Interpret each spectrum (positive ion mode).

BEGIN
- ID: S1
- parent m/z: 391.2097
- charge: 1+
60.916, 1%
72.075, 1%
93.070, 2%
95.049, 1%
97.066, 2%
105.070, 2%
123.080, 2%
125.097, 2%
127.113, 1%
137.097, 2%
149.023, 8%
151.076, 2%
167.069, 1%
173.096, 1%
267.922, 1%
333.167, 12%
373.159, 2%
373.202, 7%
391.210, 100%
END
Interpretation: Ion formula C20H32NaO6+; adduct and structure open. (p = 0.94). Eluted at 3.3 min.
Assigned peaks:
  391.210 precursor
  333.167 C17H26NaO5+ (loss of C3H6O)
  173.096 C12H13O+
  167.069 C7H12NaO3+
  151.076 C9H11O2+
  149.023 C8H5O3+
  137.097 C9H13O+
  125.097 C8H13O+
  123.080 C8H11O+
  105.070 C8H9+
  97.066 C6H9O+
  95.049 C6H7O+
  93.070 C7H9+

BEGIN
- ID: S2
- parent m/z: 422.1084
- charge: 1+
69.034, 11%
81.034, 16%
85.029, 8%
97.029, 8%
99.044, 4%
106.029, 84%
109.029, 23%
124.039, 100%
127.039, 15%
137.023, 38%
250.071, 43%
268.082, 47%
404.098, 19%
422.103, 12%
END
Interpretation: Ion formula C19H20NO10+; adduct and structure open. (p = 1.00). Eluted at 2.4 min.
Assigned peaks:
  404.098 C19H18NO9+ (loss of H2O)
  268.082 C12H14NO6+ (loss of C7H6O4)
  250.071 C12H12NO5+ (loss of C7H8O5)
  137.023 C7H5O3+
  127.039 C6H7O3+
  124.039 C6H6NO2+
  109.029 C6H5O2+
  106.029 C6H4NO+
  99.044 C5H7O2+
  97.029 C5H5O2+
  85.029 C4H5O2+
  81.034 C5H5O+
  69.034 C4H5O+

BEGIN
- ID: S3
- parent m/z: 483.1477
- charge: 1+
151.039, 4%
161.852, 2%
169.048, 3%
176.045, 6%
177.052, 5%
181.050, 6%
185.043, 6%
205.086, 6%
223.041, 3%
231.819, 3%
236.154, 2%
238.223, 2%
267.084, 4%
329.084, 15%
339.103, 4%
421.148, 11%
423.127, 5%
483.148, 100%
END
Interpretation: Likely formula C20H28O12 ([M+Na]+, ion C20H28NaO12+). Class: Saccharolipids. (p = 0.91). Eluted at 2.6 min.
Candidates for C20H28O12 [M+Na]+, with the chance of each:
  COc1ccc(OC2OC(COC(=O)CC(C)(O)CC(=O)O)C(O)C(O)C2O)cc1OC 18%
  other 82%
Assigned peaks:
  483.148 precursor
  423.127 C18H24NaO10+ (loss of C2H4O2)
  421.148 C19H26NaO9+ (loss of CH2O3)
  329.084 C12H18NaO9+ (loss of C8H10O3)
  267.084 C11H16NaO6+
  205.086 C12H13O3+
  181.050 C9H9O4+
  177.052 C8H10NaO3+
  176.045 C8H9NaO3+•
  169.048 C6H10NaO4+
  151.039 C8H7O3+

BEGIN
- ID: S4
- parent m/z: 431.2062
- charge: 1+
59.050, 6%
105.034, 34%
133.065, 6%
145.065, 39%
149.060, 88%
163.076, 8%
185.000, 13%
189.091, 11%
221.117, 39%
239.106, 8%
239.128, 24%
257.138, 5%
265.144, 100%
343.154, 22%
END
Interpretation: Ion formula C24H31O7+; adduct and structure open. Another ion of the same compound would help confirm this. (p = 0.93). Eluted at 4.7 min.
Assigned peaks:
  343.154 C20H23O5+ (loss of C4H8O2)
  265.144 C15H21O4+ (loss of C9H10O3)
  257.138 C13H21O5+ (loss of C11H10O2)
  239.128 C13H19O4+ (loss of C11H12O3)
  239.106 C16H15O2+ (loss of C8H16O5)
  221.117 C13H17O3+
  189.091 C12H13O2+
  163.076 C10H11O2+
  149.060 C9H9O2+
  145.065 C10H9O+
  133.065 C9H9O+
  105.034 C7H5O+
  59.050 C3H7O+

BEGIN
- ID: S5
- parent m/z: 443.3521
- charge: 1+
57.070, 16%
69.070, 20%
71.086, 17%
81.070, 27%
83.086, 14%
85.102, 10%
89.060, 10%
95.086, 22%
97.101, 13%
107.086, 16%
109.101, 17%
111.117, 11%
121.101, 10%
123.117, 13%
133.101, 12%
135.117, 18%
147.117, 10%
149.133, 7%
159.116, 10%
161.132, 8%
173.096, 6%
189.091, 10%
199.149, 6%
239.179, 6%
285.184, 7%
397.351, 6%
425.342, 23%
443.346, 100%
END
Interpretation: Level 3: related to the [M+H-H2O]+ ion of 25-Hydroxycholesterol, CC(CCCC(C)(C)O)C1CCC2C3CC=C4CC(O)CCC4(C)C3CCC12C, with +C2H2O2 (+58.0055 Da). That gives C29H47O3+. The link is tentative. Eluted at 6.5 min.
Assigned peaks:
  425.342 C29H45O2+ (loss of H2O)
  199.149 C15H19+
  189.091 C12H13O2+
  161.132 C12H17+
  159.116 C12H15+
  149.133 C11H17+
  147.117 C11H15+
  135.117 C10H15+
  133.101 C10H13+
  123.117 C9H15+
  121.101 C9H13+
  111.117 C8H15+
  109.101 C8H13+
  107.086 C8H11+
  97.101 C7H13+
  95.086 C7H11+
  83.086 C6H11+
  81.070 C6H9+
  71.086 C5H11+
  69.070 C5H9+
  57.070 C4H9+

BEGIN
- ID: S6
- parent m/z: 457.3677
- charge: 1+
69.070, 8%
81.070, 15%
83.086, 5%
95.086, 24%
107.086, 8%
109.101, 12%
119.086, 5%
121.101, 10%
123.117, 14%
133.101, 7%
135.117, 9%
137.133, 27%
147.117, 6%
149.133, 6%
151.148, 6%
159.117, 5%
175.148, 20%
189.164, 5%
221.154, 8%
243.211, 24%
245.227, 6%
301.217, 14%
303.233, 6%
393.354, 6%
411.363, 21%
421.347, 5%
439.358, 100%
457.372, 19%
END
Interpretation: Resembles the [M+H-H2O]+ spectrum of Betulin (C=C(C)C1CCC2(CO)CCC3(C)C(CCC4C5(C)CCC(O)C(C)(C)C5CCC43C)C12, m/z 425.3778); the precursor differs by +O2. Ion formula C30H49O3+. The link is tentative. Eluted at 7.1 min.
Assigned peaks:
  457.372 precursor
  439.358 C30H47O2+ (loss of H2O)
  301.217 C20H29O2+ (loss of C10H20O)
  221.154 C14H21O2+
  189.164 C14H21+
  175.148 C13H19+
  159.117 C12H15+
  151.148 C11H19+
  149.133 C11H17+
  147.117 C11H15+
  137.133 C10H17+
  135.117 C10H15+
  133.101 C10H13+
  123.117 C9H15+
  121.101 C9H13+
  119.086 C9H11+
  109.101 C8H13+
  107.086 C8H11+
  95.086 C7H11+
  83.086 C6H11+
  81.070 C6H9+
  69.070 C5H9+

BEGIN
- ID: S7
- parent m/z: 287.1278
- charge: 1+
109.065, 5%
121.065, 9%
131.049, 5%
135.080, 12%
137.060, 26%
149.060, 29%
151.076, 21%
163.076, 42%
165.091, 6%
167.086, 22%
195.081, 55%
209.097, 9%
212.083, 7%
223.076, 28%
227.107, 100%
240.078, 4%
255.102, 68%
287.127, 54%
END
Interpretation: Ion formula C17H19O4+; adduct and structure open. Class: Stilbenes. (p = 1.00). Eluted at 2.6 min.
Assigned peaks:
  287.127 precursor
  255.102 C16H15O3+ (loss of CH4O)
  227.107 C15H15O2+ (loss of C2H4O2)
  223.076 C15H11O2+ (loss of C2H8O2)
  209.097 C15H13O+ (loss of C2H6O3)
  195.081 C14H11O+ (loss of C3H8O3)
  167.086 C13H11+ (loss of C4H8O4)
  165.091 C10H13O2+ (loss of C7H6O2)
  163.076 C10H11O2+ (loss of C7H8O2)
  151.076 C9H11O2+ (loss of C8H8O2)
  149.060 C9H9O2+ (loss of C8H10O2)
  137.060 C8H9O2+ (loss of C9H10O2)
  135.080 C9H11O+ (loss of C8H8O3)
  131.049 C9H7O+ (loss of C8H12O3)
  121.065 C8H9O+ (loss of C9H10O3)
  109.065 C7H9O+ (loss of C10H10O3)

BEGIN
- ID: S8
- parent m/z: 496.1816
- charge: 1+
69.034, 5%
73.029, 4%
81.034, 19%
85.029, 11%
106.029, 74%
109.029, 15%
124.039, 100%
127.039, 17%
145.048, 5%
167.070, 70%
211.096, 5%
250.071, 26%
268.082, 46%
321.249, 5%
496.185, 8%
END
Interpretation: Ion formula C23H30NO11+; adduct and structure open. (p = 0.99). Eluted at 2.2 min.
Assigned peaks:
  496.185 precursor
  268.082 C12H14NO6+
  250.071 C12H12NO5+
  211.096 C11H15O4+
  167.070 C9H11O3+
  127.039 C6H7O3+
  124.039 C6H6NO2+
  109.029 C6H5O2+
  106.029 C6H4NO+
  85.029 C4H5O2+
  81.034 C5H5O+
  73.029 C3H5O2+
  69.034 C4H5O+

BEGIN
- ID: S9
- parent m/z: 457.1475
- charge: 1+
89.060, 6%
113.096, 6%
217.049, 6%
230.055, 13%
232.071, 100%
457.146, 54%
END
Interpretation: Likely formula C22H26O9 ([M+Na]+, ion C22H26NaO9+). (p = 0.90). Eluted at 3.2 min.
Candidates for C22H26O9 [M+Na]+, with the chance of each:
  COc1cc(C(=O)C(CO)Oc2c(OC)cc(C=CCO)cc2OC)cc(OC)c1O (in silico) 12%
  COc1cc(C(O)C(CO)Oc2c(OC)cc(C=CCO)cc2OC)cc2c1OCO2 (in silico) 5%
  other 83%
Assigned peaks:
  457.146 precursor
  232.071 C11H13NaO4+•
  230.055 C11H11NaO4+•
  113.096 C7H13O+
  89.060 C4H9O2+

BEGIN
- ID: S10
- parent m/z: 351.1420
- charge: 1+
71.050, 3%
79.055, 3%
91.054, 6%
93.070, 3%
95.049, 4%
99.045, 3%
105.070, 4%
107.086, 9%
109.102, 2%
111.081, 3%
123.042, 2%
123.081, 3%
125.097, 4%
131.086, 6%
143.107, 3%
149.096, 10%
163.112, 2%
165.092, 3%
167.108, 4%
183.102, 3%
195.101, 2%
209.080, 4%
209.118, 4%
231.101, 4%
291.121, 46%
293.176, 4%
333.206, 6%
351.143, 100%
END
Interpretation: Likely formula C16H24O7 ([M+Na]+, ion C16H24NaO7+). (p = 0.94). Eluted at 3.6 min.
Assigned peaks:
  351.143 precursor
  291.121 C14H20NaO5+ (loss of C2H4O2)
  231.101 C14H15O3+ (loss of C2H9NaO4)
  209.080 C9H14NaO4+ (loss of C7H10O3)
  195.101 C11H15O3+ (loss of C5H9NaO4)
  183.102 C10H15O3+ (loss of C6H9NaO4)
  167.108 C10H15O2+ (loss of C6H9NaO5)
  165.092 C10H13O2+ (loss of C6H11NaO5)
  163.112 C11H15O+ (loss of C5H9NaO6)
  149.096 C10H13O+
  143.107 C8H15O2+
  131.086 C10H11+
  125.097 C8H13O+
  123.081 C8H11O+
  123.042 C5H8NaO2+
  111.081 C7H11O+
  109.102 C8H13+
  107.086 C8H11+
  105.070 C8H9+
  99.045 C5H7O2+
  95.049 C6H7O+
  93.070 C7H9+
  91.054 C7H7+
  79.055 C6H7+
  71.050 C4H7O+

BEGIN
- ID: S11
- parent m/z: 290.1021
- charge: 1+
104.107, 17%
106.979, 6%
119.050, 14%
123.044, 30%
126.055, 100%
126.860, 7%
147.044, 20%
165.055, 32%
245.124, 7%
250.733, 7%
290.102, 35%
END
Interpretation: Likely formula C15H15NO5 ([M+H]+, ion C15H16NO5+). (p = 0.87). Eluted at 0.8 min.
Candidates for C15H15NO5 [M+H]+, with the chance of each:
  Cc1c(O)c(=O)ccn1C(Cc1ccc(O)cc1)C(=O)O 30%
  Cc1cc(O)cc(=O)n1C(Cc1ccc(O)cc1)C(=O)O (in silico) 8%
  other 62%
Assigned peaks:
  290.102 precursor
  165.055 C9H9O3+ (loss of C6H7NO2)
  147.044 C9H7O2+ (loss of C6H9NO3)
  126.055 C6H8NO2+ (loss of C9H8O3)
  123.044 C7H7O2+ (loss of C8H9NO3)
  119.050 C8H7O+ (loss of C7H9NO4)

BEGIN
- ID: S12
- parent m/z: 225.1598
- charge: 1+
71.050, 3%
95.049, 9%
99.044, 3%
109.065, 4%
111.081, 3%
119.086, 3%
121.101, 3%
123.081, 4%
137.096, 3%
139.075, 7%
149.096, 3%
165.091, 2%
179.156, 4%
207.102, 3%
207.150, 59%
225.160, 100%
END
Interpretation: Likely formula C12H20N2O2 ([M+H]+, ion C12H21N2O2+). (p = 0.92). Eluted at 2.3 min.
Candidates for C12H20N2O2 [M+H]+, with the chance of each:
  8-(1-methylimidazol-2-yl)octanoic acid, Cn1ccnc1CCCCCCCC(=O)O 34%
  9-(1H-imidazol-2-yl)nonanoic acid, O=C(O)CCCCCCCCc1ncc[nH]1 4%
  other 62%
Assigned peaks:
  225.160 precursor
  207.150 C12H19N2O+ (loss of H2O)
  165.091 C10H13O2+ (loss of C2H8N2)
  149.096 C10H13O+ (loss of C2H8N2O)
  139.075 C8H11O2+ (loss of C4H10N2)
  137.096 C9H13O+ (loss of C3H8N2O)
  123.081 C8H11O+ (loss of C4H10N2O)
  121.101 C9H13+ (loss of C3H8N2O2)
  119.086 C9H11+ (loss of C3H10N2O2)
  111.081 C7H11O+ (loss of C5H10N2O)
  109.065 C7H9O+ (loss of C5H12N2O)
  99.044 C5H7O2+ (loss of C7H14N2)
  95.049 C6H7O+ (loss of C6H14N2O)
  71.050 C4H7O+ (loss of C8H14N2O)

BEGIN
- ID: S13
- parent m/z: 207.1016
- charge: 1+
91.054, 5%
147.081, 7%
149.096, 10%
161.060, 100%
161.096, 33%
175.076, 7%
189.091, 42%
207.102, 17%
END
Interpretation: Likely formula C12H14O3 ([M+H]+, ion C12H15O3+). (p = 0.95). Eluted at 2.6 min.
Candidates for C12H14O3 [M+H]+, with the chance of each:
  COc1cc(CCCO)cc2ccoc12 43%
  other 57%
Assigned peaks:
  207.102 precursor
  189.091 C12H13O2+ (loss of H2O)
  175.076 C11H11O2+ (loss of CH4O)
  161.096 C11H13O+ (loss of CH2O2)
  161.060 C10H9O2+ (loss of C2H6O)
  149.096 C10H13O+ (loss of C2H2O2)
  147.081 C10H11O+ (loss of C2H4O2)
  91.054 C7H7+ (loss of C5H8O3)

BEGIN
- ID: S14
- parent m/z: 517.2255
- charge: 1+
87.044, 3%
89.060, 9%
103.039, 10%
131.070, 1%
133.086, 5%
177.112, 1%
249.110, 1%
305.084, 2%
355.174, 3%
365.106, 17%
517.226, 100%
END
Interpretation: Likely formula C22H38O12 ([M+Na]+, ion C22H38NaO12+). (p = 0.99). Eluted at 2.6 min.
Assigned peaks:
  517.226 precursor
  365.106 C12H22NaO11+ (loss of C10H16O)
  355.174 C16H28NaO7+ (loss of C6H10O5)
  305.084 C10H18NaO9+
  249.110 C12H18NaO4+
  177.112 C8H17O4+
  133.086 C6H13O3+
  131.070 C6H11O3+
  103.039 C4H7O3+
  89.060 C4H9O2+
  87.044 C4H7O2+

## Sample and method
Species: Homo sapiens
Instrument: Q Exactive
Study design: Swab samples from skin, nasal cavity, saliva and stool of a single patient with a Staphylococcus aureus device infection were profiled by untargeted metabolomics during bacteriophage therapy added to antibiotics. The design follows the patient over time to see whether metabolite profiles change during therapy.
This injection: method: C18 reverse phase, positive ESI, Q Exactive; material: skin swab; clinical group: Staphylococcus aureus device infection; extract: ethanol-water (1:1); time: day 3; treatment: bacteriophage therapy with antibiotics
Project: Bacteriophage
Accession: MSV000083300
